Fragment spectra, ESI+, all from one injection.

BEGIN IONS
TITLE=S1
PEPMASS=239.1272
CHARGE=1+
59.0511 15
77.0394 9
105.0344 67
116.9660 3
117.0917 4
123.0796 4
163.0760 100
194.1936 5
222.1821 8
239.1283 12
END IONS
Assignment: Likely formula C13H18O4 ([M+H]+, ion C13H19O4+). Class: Benzene and substituted derivatives. Confidence 0.95. It comes off at 34 s.
Assigned peaks: 77.0394 = C6H5+; 105.0344 = C7H5O+; 123.0796 = C8H11O+; 163.0760 = C10H11O2+; 239.1283 = C13H19O4+ (precursor)
Structure candidates for C13H18O4 [M+H]+, most likely first: 0.30 1-(2-hydroxypropoxy)propan-2-yl benzoate, CC(O)COCC(C)OC(=O)c1ccccc1; 0.12 3-(3-hydroxypropoxy)propyl benzoate, O=C(OCCCOCCCO)c1ccccc1; 0.06 2-(2-hydroxypropoxy)propyl benzoate, CC(O)COC(C)COC(=O)c1ccccc1; 0.06 1-(1-hydroxypropan-2-yloxy)propan-2-yl benzoate, CC(CO)OCC(C)OC(=O)c1ccccc1; 0.03 2-(1-hydroxypropan-2-yloxy)propyl benzoate, CC(CO)OC(C)COC(=O)c1ccccc1; 0.43 something else

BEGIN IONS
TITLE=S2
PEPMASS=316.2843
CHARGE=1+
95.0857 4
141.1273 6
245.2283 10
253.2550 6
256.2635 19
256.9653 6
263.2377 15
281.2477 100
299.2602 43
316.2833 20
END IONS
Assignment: Likely formula C18H34O3 ([M+NH4]+, ion C18H38NO3+). Class: Fatty Acyls. Confidence 0.98. It comes off at 63 s.
Assigned peaks: 95.0857 = C7H11+; 141.1273 = C9H17O+; 245.2283 = C18H29+; 253.2550 = C17H33O+; 256.2635 = C16H34NO+; 263.2377 = C18H31O+; 281.2477 = C18H33O2+; 299.2602 = C18H35O3+; 316.2833 = C18H38NO3+ (precursor)
Structure candidates for C18H34O3 [M+NH4]+, most likely first: 0.19 10-Oxooctadecanoic acid, CCCCCCCCC(=O)CCCCCCCCC(=O)O; 0.13 FA 18:1+1O, CCCCCCCCC1OC1CCCCCCCC(=O)O; 0.10 9-Oxooctadecanoic acid, CCCCCCCCCC(=O)CCCCCCCC(=O)O; 0.03 8-oxo-octadecanoic acid, CCCCCCCCCCC(=O)CCCCCCC(=O)O; 0.03 12-Oxooctadecanoic acid, CCCCCCC(=O)CCCCCCCCCCC(=O)O; 0.52 something else

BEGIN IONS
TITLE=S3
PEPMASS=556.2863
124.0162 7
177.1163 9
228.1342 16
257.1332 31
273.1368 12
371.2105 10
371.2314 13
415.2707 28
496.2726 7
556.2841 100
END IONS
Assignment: No confident match or formula. It comes off at 81 s.

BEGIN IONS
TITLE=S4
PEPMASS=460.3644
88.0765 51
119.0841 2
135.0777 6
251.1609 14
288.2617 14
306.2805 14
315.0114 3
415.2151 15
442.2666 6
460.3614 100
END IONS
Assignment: Not annotated. It comes off at 83 s.

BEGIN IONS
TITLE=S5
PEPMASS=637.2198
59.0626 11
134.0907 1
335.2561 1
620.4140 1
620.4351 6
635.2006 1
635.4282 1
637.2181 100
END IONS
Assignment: No annotation. It comes off at 86 s.

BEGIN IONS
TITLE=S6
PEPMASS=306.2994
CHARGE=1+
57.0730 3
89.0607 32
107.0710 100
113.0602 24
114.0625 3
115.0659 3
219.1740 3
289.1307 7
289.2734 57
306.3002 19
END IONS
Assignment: Likely formula C17H36O3 ([M+NH4]+, ion C17H40NO3+). Class: Organooxygen compounds. Confidence 0.95. It comes off at 146 s.
Assigned peaks: 107.0710 = C4H11O3+; 289.2734 = C17H37O3+; 306.3002 = C17H40NO3+ (precursor)
Structure candidates for C17H36O3 [M+NH4]+, most likely first: 0.44 2-(2-tridecoxyethoxy)ethanol, CCCCCCCCCCCCCOCCOCCO; 0.03 2-[2-(11-methyldodecoxy)ethoxy]ethanol, CC(C)CCCCCCCCCCOCCOCCO; 0.53 something else

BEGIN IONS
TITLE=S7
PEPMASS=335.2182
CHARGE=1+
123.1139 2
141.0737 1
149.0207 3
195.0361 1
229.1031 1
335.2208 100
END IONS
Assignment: Ion formula C18H32NaO4+; adduct and structure open. Confidence 0.92. It comes off at 149 s.
Assigned peaks: 149.0207 = C6H6NaO3+; 335.2208 = C18H32NaO4+ (precursor)

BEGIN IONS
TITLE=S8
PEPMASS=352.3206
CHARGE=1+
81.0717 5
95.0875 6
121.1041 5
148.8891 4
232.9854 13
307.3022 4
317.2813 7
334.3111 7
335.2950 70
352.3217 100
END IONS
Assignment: Ion formula C22H42NO2+; adduct and structure open. Confidence 0.99. It comes off at 149 s.
Assigned peaks: 307.3022 = C21H39O+; 334.3111 = C22H40NO+; 335.2950 = C22H39O2+; 352.3217 = C22H42NO2+ (precursor)

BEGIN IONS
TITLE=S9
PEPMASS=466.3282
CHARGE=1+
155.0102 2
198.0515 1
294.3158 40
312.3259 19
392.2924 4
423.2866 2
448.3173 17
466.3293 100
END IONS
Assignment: Ion formula C23H49NO6P+; adduct and structure open. Class: Glycerophospholipids. Confidence 1.00. It comes off at 185 s.
Assigned peaks: 294.3158 = C20H40N+; 312.3259 = C20H42NO+; 392.2924 = C20H43NO4P+; 448.3173 = C23H47NO5P+; 466.3293 = C23H49NO6P+ (precursor)

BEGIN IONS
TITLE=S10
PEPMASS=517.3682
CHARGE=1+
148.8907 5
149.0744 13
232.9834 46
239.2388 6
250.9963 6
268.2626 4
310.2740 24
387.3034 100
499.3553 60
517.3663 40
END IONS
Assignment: Likely formula C27H52N2O5S ([M+H]+, ion C27H53N2O5S+). Confidence 0.98. It comes off at 193 s.
Assigned peaks: 149.0744 = C5H13N2OS+; 239.2388 = C16H31O+; 268.2626 = C17H34NO+; 310.2740 = C19H36NO2+; 499.3553 = C27H51N2O4S+; 517.3663 = C27H53N2O5S+ (precursor)
Structure candidates for C27H52N2O5S [M+H]+, most likely first: 0.15 CCCCCCCCCCCCCCCC(=O)SCCNC(=O)CCNC(=O)C(O)C(C)(C)CO (in silico); 0.85 something else

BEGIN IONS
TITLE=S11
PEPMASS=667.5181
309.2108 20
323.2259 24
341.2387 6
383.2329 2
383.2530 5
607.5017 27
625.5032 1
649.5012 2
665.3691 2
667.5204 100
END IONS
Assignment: Unassigned. It comes off at 198 s.

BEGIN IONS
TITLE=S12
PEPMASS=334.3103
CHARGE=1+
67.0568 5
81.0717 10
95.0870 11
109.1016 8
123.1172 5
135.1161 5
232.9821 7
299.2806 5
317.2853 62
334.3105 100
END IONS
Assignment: Ion formula C22H40NO+; adduct and structure open. Confidence 0.99. It comes off at 211 s.
Assigned peaks: 95.0870 = C7H11+; 109.1016 = C8H13+; 123.1172 = C9H15+; 135.1161 = C10H15+; 317.2853 = C22H37O+; 334.3105 = C22H40NO+ (precursor)

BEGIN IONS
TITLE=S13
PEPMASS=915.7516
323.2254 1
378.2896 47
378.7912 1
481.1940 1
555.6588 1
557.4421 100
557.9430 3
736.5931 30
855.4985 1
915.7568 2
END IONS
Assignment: Unknown. It comes off at 226 s.

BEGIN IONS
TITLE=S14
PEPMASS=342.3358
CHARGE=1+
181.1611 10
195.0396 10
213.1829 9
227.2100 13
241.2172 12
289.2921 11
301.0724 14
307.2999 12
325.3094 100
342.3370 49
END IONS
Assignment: Ion formula C21H44NO2+; adduct and structure open. Confidence 0.91. It comes off at 249 s.
Assigned peaks: 241.2172 = C15H29O2+; 307.2999 = C21H39O+; 325.3094 = C21H41O2+; 342.3370 = C21H44NO2+ (precursor)

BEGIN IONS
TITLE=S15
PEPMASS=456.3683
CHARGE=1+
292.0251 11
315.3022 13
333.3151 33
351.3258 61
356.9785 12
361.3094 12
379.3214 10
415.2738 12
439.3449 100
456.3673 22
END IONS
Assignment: Likely formula C26H46O5 ([M+NH4]+, ion C26H50NO5+). Confidence 0.94. It comes off at 250 s.
Assigned peaks: 333.3151 = C23H41O+; 351.3258 = C23H43O2+; 361.3094 = C24H41O2+; 379.3214 = C24H43O3+; 439.3449 = C26H47O5+; 456.3673 = C26H50NO5+ (precursor)
Structure candidates for C26H46O5 [M+NH4]+, most likely first: 0.46 CCCCCCCCCCCCCCCCCC=C1CC(CO)(COC(C)=O)OC1=O; 0.54 something else

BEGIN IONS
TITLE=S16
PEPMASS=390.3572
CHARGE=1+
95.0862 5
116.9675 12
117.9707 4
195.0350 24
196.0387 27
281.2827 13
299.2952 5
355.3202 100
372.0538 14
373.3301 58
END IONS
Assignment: Ion formula C22H48NO4+; adduct and structure open. Class: Glycerolipids. Confidence 0.99. It comes off at 256 s.
Assigned peaks: 95.0862 = C7H11+; 281.2827 = C19H37O+; 299.2952 = C19H39O2+; 355.3202 = C22H43O3+; 373.3301 = C22H45O4+

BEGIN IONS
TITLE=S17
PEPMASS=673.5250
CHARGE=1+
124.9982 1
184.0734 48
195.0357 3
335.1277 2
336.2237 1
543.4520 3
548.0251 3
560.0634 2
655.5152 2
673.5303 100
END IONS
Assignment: SM 32:2;O2, C37H73N2O6P, [M+H]+; sphingomyelin by its class-specific fragments. Sum composition; the individual chains are not resolved. It comes off at 282 s.
Assigned peaks: 184.0734 = C5H15NO4P+; 655.5152 = C37H72N2O5P+; 673.5303 = C37H74N2O6P+ (precursor)

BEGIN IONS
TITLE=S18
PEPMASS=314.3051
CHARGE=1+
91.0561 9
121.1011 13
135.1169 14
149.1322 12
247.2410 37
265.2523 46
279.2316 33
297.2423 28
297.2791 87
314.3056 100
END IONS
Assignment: Ion formula C19H40NO2+; adduct and structure open. Confidence 1.00. It comes off at 298 s.
Assigned peaks: 121.1011 = C9H13+; 135.1169 = C10H15+; 149.1322 = C11H17+; 247.2410 = C18H31+; 265.2523 = C18H33O+; 297.2791 = C19H37O2+; 314.3056 = C19H40NO2+ (precursor)

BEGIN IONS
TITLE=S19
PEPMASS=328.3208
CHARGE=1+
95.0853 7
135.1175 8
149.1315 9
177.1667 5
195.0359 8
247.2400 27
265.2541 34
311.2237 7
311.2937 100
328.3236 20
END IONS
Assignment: Ion formula C20H42NO2+; adduct and structure open. This ion alone may not settle the call. Confidence 0.93. It comes off at 325 s.
Assigned peaks: 95.0853 = C7H11+; 135.1175 = C10H15+; 265.2541 = C18H33O+; 311.2937 = C20H39O2+; 328.3236 = C20H42NO2+ (precursor)

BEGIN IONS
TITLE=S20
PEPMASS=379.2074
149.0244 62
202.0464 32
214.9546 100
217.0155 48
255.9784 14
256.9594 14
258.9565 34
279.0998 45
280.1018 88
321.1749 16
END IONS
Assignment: Unassigned. It comes off at 332 s.

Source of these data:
Sample origin: Mus musculus
Material: sciatic nerve
Genotype: ob/+ heterozygote
Strain: BTBR
Method: QTOF positive mode
Time: 36 weeks of age
Treatment: high-fat diet (54% kcal lard)
Study: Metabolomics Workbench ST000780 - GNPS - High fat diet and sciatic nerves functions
